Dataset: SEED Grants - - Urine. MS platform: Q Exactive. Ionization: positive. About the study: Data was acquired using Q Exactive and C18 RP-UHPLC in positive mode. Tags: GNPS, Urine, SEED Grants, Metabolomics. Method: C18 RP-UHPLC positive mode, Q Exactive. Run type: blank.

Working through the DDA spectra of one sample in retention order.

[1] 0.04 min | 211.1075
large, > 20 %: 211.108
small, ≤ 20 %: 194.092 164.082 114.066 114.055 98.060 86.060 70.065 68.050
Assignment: Likely formula C10H14N2O3 ([M+H]+, ion C10H15N2O3+). Class: Carboxylic acids and derivatives.
Candidates for C10H14N2O3 [M+H]+, with the chance of each: Cyclic-Pro-hyp, O=C1C2CC(O)CN2C(=O)C2CCCN12: 38% | other: 62%
Assigned peaks: 68.050 C4H6N+ | 70.065 C4H8N+ | 86.060 C4H8NO+ | 98.060 C5H8NO+ | 114.055 C5H8NO2+ | 211.108 precursor

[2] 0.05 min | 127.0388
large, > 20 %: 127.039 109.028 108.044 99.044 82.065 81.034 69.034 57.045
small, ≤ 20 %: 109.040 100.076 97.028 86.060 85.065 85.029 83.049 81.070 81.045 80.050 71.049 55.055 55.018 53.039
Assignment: Composition C6H7O3+; not identified further.
Assigned peaks: 53.039 C4H5+ | 55.018 C3H3O+ | 55.055 C4H7+ | 69.034 C4H5O+ | 71.049 C4H7O+ | 81.034 C5H5O+ | 83.049 C5H7O+ | 85.029 C4H5O2+ | 97.028 C5H5O2+ | 99.044 C5H7O2+ | 109.028 C6H5O2+ | 127.039 precursor

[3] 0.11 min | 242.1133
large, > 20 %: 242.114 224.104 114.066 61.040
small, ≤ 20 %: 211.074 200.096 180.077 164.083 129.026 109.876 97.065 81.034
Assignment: Composition C10H16N3O4+; not identified further.
Assigned peaks: 81.034 C5H5O+ | 97.065 C6H9O+ | 114.066 C4H8N3O+ | 164.083 C8H10N3O+ | 180.077 C8H10N3O2+ | 242.114 precursor

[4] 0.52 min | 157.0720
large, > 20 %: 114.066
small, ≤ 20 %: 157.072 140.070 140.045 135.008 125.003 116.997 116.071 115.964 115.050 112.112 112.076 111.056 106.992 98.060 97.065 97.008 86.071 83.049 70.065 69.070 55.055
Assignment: Likely formula C5H8N4O2 ([M+H]+, ion C5H9N4O2+).
Assigned peaks: 70.065 C4H8N+ | 114.066 C4H8N3O+ | 115.050 C4H7N2O2+ | 140.045 C5H6N3O2+ | 157.072 precursor

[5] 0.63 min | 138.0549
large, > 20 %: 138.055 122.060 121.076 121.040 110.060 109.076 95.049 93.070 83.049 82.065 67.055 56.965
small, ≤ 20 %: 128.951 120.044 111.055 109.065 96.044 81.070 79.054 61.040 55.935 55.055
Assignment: Composition C7H8NO2+; not identified further.
Assigned peaks: 55.055 C4H7+ | 67.055 C5H7+ | 79.054 C6H7+ | 82.065 C5H8N+ | 83.049 C5H7O+ | 95.049 C6H7O+ | 96.044 C5H6NO+ | 110.060 C6H8NO+ | 120.044 C7H6NO+ | 138.055 precursor

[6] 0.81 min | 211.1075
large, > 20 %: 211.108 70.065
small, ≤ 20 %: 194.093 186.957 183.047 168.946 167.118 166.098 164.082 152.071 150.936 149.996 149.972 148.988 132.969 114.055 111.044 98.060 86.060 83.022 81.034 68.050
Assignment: Likely formula C10H14N2O3 ([M+H]+, ion C10H15N2O3+). Class: Carboxylic acids and derivatives.
Candidates for C10H14N2O3 [M+H]+, with the chance of each: Cyclic-Pro-hyp, O=C1C2CC(O)CN2C(=O)C2CCCN12: 37% | other: 63%
Assigned peaks: 70.065 C4H8N+ | 86.060 C4H8NO+ | 98.060 C5H8NO+ | 111.044 C6H7O2+ | 114.055 C5H8NO2+ | 211.108 precursor

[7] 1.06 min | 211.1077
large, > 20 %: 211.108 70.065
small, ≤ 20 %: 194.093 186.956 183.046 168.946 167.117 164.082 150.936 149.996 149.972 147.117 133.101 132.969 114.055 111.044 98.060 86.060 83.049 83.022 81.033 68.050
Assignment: Likely formula C10H14N2O3 ([M+H]+, ion C10H15N2O3+). Class: Carboxylic acids and derivatives.
Candidates for C10H14N2O3 [M+H]+, with the chance of each: Cyclic-Pro-hyp, O=C1C2CC(O)CN2C(=O)C2CCCN12: 37% | other: 63%
Assigned peaks: 70.065 C4H8N+ | 86.060 C4H8NO+ | 98.060 C5H8NO+ | 111.044 C6H7O2+ | 114.055 C5H8NO2+ | 211.108 precursor

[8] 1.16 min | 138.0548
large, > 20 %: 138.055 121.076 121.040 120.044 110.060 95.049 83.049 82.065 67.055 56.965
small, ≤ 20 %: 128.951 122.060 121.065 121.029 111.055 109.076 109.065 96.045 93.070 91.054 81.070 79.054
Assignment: Composition C7H8NO2+; not identified further.
Assigned peaks: 67.055 C5H7+ | 79.054 C6H7+ | 82.065 C5H8N+ | 83.049 C5H7O+ | 95.049 C6H7O+ | 96.045 C5H6NO+ | 110.060 C6H8NO+ | 120.044 C7H6NO+ | 121.029 C7H5O2+ | 138.055 precursor

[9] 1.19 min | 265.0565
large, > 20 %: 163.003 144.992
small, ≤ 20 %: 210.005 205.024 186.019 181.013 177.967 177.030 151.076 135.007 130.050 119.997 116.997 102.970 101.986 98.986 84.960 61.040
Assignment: Unknown.

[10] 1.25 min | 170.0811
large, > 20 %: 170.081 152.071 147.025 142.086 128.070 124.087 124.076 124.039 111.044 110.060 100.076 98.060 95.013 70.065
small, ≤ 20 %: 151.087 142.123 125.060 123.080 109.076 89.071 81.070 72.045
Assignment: Composition C8H12NO3+; not identified further.
Assigned peaks: 70.065 C4H8N+ | 72.045 C3H6NO+ | 81.070 C6H9+ | 95.013 C5H3O2+ | 98.060 C5H8NO+ | 100.076 C5H10NO+ | 110.060 C6H8NO+ | 111.044 C6H7O2+ | 124.039 C6H6NO2+ | 124.076 C7H10NO+ | 125.060 C7H9O2+ | 128.070 C6H10NO2+ | 142.086 C7H12NO2+ | 152.071 C8H10NO2+ | 170.081 precursor

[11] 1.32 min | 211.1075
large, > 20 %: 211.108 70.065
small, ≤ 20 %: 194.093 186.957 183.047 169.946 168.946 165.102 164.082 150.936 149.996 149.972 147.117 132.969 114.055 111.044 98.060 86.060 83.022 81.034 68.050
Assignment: Likely formula C10H14N2O3 ([M+H]+, ion C10H15N2O3+). Class: Carboxylic acids and derivatives.
Candidates for C10H14N2O3 [M+H]+, with the chance of each: Cyclic-Pro-hyp, O=C1C2CC(O)CN2C(=O)C2CCCN12: 37% | other: 63%
Assigned peaks: 70.065 C4H8N+ | 86.060 C4H8NO+ | 98.060 C5H8NO+ | 111.044 C6H7O2+ | 114.055 C5H8NO2+ | 211.108 precursor

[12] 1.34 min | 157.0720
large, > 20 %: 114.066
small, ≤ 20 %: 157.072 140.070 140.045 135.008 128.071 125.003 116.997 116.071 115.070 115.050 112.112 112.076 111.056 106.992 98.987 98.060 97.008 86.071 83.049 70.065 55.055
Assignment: Likely formula C5H8N4O2 ([M+H]+, ion C5H9N4O2+).
Assigned peaks: 70.065 C4H8N+ | 114.066 C4H8N3O+ | 140.045 C5H6N3O2+ | 157.072 precursor

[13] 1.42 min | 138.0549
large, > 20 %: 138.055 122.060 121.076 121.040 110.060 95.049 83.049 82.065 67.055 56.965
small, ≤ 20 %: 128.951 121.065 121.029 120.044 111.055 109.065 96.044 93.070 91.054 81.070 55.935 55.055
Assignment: Composition C7H8NO2+; not identified further.
Assigned peaks: 55.055 C4H7+ | 67.055 C5H7+ | 82.065 C5H8N+ | 83.049 C5H7O+ | 95.049 C6H7O+ | 96.044 C5H6NO+ | 110.060 C6H8NO+ | 120.044 C7H6NO+ | 121.029 C7H5O2+ | 138.055 precursor

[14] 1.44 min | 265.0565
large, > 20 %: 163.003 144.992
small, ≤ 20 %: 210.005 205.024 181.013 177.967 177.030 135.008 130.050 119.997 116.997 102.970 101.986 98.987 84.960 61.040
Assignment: Not annotated.

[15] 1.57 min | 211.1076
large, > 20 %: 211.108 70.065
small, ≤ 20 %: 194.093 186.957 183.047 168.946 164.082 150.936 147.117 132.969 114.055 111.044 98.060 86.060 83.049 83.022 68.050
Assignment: Likely formula C10H14N2O3 ([M+H]+, ion C10H15N2O3+). Class: Carboxylic acids and derivatives.
Candidates for C10H14N2O3 [M+H]+, with the chance of each: Cyclic-Pro-hyp, O=C1C2CC(O)CN2C(=O)C2CCCN12: 38% | other: 62%
Assigned peaks: 70.065 C4H8N+ | 86.060 C4H8NO+ | 98.060 C5H8NO+ | 111.044 C6H7O2+ | 114.055 C5H8NO2+ | 211.108 precursor

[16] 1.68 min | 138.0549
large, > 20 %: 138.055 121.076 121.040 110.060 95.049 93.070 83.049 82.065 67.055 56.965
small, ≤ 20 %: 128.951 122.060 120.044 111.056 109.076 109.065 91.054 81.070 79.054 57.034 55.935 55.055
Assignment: Composition C7H8NO2+; not identified further.
Assigned peaks: 55.055 C4H7+ | 57.034 C3H5O+ | 67.055 C5H7+ | 79.054 C6H7+ | 82.065 C5H8N+ | 83.049 C5H7O+ | 95.049 C6H7O+ | 110.060 C6H8NO+ | 120.044 C7H6NO+ | 138.055 precursor

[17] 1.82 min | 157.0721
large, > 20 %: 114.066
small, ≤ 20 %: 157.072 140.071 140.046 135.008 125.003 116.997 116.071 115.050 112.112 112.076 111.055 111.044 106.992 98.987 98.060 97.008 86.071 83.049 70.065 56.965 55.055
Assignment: Likely formula C5H8N4O2 ([M+H]+, ion C5H9N4O2+).
Assigned peaks: 70.065 C4H8N+ | 114.066 C4H8N3O+ | 140.046 C5H6N3O2+ | 157.072 precursor

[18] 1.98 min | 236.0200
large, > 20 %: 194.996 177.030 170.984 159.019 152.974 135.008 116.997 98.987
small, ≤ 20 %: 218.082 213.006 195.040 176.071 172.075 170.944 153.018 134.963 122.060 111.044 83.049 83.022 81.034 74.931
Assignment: Unassigned.

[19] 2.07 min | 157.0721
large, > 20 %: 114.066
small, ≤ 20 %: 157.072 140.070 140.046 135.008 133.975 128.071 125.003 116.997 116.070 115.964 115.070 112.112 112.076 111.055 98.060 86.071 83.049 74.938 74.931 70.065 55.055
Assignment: Likely formula C5H8N4O2 ([M+H]+, ion C5H9N4O2+).
Assigned peaks: 70.065 C4H8N+ | 86.071 C3H8N3+ | 114.066 C4H8N3O+ | 140.046 C5H6N3O2+ | 157.072 precursor

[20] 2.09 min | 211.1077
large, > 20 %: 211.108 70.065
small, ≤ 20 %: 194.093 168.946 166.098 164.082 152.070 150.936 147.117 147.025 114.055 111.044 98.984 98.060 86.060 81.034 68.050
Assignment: Likely formula C10H14N2O3 ([M+H]+, ion C10H15N2O3+). Class: Carboxylic acids and derivatives.
Candidates for C10H14N2O3 [M+H]+, with the chance of each: Cyclic-Pro-hyp, O=C1C2CC(O)CN2C(=O)C2CCCN12: 38% | other: 62%
Assigned peaks: 68.050 C4H6N+ | 70.065 C4H8N+ | 86.060 C4H8NO+ | 98.060 C5H8NO+ | 111.044 C6H7O2+ | 114.055 C5H8NO2+ | 211.108 precursor

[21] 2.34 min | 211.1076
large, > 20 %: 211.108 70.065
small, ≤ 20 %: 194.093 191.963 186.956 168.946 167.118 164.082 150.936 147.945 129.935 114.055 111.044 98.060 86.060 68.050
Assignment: Likely formula C10H14N2O3 ([M+H]+, ion C10H15N2O3+). Class: Carboxylic acids and derivatives.
Candidates for C10H14N2O3 [M+H]+, with the chance of each: Cyclic-Pro-hyp, O=C1C2CC(O)CN2C(=O)C2CCCN12: 38% | other: 62%
Assigned peaks: 68.050 C4H6N+ | 70.065 C4H8N+ | 86.060 C4H8NO+ | 98.060 C5H8NO+ | 111.044 C6H7O2+ | 114.055 C5H8NO2+ | 167.118 C9H15N2O+ | 211.108 precursor

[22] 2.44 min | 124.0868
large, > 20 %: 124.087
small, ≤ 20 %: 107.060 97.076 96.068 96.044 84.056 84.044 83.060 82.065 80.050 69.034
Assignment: Composition C6H10N3+; not identified further.
Assigned peaks: 80.050 C5H6N+ | 82.065 C5H8N+ | 83.060 C4H7N2+ | 84.056 C3H6N3+ | 97.076 C5H9N2+ | 107.060 C6H7N2+ | 124.087 precursor

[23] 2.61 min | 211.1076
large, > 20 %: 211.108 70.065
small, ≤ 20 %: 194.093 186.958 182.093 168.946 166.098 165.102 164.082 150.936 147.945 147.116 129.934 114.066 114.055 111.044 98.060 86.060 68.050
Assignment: Likely formula C10H14N2O3 ([M+H]+, ion C10H15N2O3+). Class: Carboxylic acids and derivatives.
Candidates for C10H14N2O3 [M+H]+, with the chance of each: Cyclic-Pro-hyp, O=C1C2CC(O)CN2C(=O)C2CCCN12: 38% | other: 62%
Assigned peaks: 68.050 C4H6N+ | 70.065 C4H8N+ | 86.060 C4H8NO+ | 98.060 C5H8NO+ | 111.044 C6H7O2+ | 114.055 C5H8NO2+ | 211.108 precursor

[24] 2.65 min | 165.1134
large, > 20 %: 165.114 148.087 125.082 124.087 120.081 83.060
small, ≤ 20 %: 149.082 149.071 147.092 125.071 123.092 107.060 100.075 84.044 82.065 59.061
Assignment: Composition C8H13N4+; not identified further.
Assigned peaks: 59.061 C2H7N2+ | 83.060 C4H7N2+ | 107.060 C6H7N2+ | 123.092 C7H11N2+ | 124.087 C6H10N3+ | 125.082 C5H9N4+ | 148.087 C8H10N3+ | 149.082 C7H9N4+ | 165.114 precursor

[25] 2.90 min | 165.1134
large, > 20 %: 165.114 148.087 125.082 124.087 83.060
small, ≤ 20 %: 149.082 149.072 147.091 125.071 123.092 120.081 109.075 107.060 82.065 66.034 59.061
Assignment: Composition C8H13N4+; not identified further.
Assigned peaks: 59.061 C2H7N2+ | 66.034 C4H4N+ | 83.060 C4H7N2+ | 107.060 C6H7N2+ | 123.092 C7H11N2+ | 124.087 C6H10N3+ | 125.082 C5H9N4+ | 148.087 C8H10N3+ | 149.082 C7H9N4+ | 165.114 precursor
